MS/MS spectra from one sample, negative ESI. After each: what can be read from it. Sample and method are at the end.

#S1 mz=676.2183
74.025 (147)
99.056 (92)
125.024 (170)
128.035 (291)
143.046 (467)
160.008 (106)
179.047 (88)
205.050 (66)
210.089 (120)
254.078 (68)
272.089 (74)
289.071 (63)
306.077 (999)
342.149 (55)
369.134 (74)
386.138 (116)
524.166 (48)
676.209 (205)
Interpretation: Likely formula C31H39N3O12S ([M-H]-, ion C31H38N3O12S-). Class: Carboxylic acids and derivatives. (p = 0.95). CE 27.5.
Fragment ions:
- 524.166 C30H26N3O4S- (CH12O8 lost)
- 386.138 C16H24N3O6S-
- 272.089 C10H14N3O6-
- 254.078 C10H12N3O5-
- 210.089 C9H12N3O3-
- 205.050 C11H9O4-
- 179.047 C8H7N2O3-
- 160.008 C5H6NO3S-
- 143.046 C5H7N2O3-
- 128.035 C5H6NO3-
- 125.024 C6H5O3-
- 99.056 C4H7N2O-
- 74.025 C2H4NO2-

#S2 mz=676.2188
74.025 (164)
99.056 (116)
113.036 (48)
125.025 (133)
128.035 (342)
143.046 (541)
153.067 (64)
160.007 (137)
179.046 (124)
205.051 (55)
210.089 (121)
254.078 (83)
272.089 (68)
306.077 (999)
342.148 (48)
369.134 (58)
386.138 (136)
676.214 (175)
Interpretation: Likely formula C31H39N3O12S ([M-H]-, ion C31H38N3O12S-). Class: Carboxylic acids and derivatives. (p = 0.95). CE 27.5.
Fragment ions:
- 676.214 precursor
- 272.089 C10H14N3O6-
- 254.078 C10H12N3O5-
- 210.089 C9H12N3O3-
- 205.051 C11H9O4-
- 179.046 C8H7N2O3-
- 160.007 C5H6NO3S-
- 153.067 C7H9N2O2-
- 143.046 C5H7N2O3-
- 128.035 C5H6NO3-
- 125.025 C6H5O3-
- 113.036 C4H5N2O2-
- 99.056 C4H7N2O-
- 74.025 C2H4NO2-

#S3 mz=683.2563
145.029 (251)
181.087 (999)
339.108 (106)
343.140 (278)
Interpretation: The ion is C32H43O16-. (p = 0.93). CE 27.5.
Fragment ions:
- 343.140 C16H23O8-
- 339.108 C16H19O8-
- 181.087 C10H13O3-
- 145.029 C9H5O2-

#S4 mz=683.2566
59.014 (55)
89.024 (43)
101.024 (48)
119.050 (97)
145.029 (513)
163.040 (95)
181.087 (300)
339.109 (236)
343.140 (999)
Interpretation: The ion is C32H43O16-. (p = 0.93). CE 27.5.
Fragment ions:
- 343.140 C16H23O8-
- 339.109 C16H19O8-
- 181.087 C10H13O3-
- 163.040 C9H7O3-
- 145.029 C9H5O2-
- 119.050 C8H7O-
- 101.024 C4H5O3-
- 89.024 C3H5O3-
- 59.014 C2H3O2-

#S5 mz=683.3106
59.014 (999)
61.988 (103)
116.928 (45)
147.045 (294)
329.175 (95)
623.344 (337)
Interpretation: No confident match or formula. CE 27.5.

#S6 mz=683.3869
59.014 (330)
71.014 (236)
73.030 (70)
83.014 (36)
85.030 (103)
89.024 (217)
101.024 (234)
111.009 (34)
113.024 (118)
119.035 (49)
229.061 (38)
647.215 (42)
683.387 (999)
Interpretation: Likely formula C32H60O15 ([M-H]-, ion C32H59O15-). (p = 0.91). CE 27.5.
Fragment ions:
- 683.387 precursor
- 119.035 C4H7O4-
- 113.024 C5H5O3-
- 111.009 C5H3O3-
- 101.024 C4H5O3-
- 89.024 C3H5O3-
- 85.030 C4H5O2-
- 83.014 C4H3O2-
- 73.030 C3H5O2-
- 71.014 C3H3O2-
- 59.014 C2H3O2-

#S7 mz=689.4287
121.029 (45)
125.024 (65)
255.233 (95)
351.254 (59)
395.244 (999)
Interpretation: Unknown. CE 27.5.

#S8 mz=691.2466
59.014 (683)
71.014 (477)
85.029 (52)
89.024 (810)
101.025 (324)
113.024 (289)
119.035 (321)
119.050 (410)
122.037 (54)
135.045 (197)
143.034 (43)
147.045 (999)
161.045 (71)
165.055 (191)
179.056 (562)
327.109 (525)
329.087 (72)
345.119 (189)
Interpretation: The ion is C30H43O18-. (p = 0.99). CE 27.5.
Fragment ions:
- 345.119 C15H21O9-
- 327.109 C15H19O8-
- 179.056 C6H11O6-
- 165.055 C9H9O3-
- 161.045 C6H9O5-
- 147.045 C9H7O2-
- 143.034 C6H7O4-
- 135.045 C8H7O2-
- 119.050 C8H7O-
- 119.035 C4H7O4-
- 113.024 C5H5O3-
- 101.025 C4H5O3-
- 89.024 C3H5O3-
- 85.029 C4H5O2-
- 71.014 C3H3O2-
- 59.014 C2H3O2-

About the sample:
Organism listed for the study: Taxus wallichiana var. chinensis
Instrument: Q Exactive
Study: Reference metabolome of Taxus wallichiana var. chinensis, several tissues, redundant spectra removed
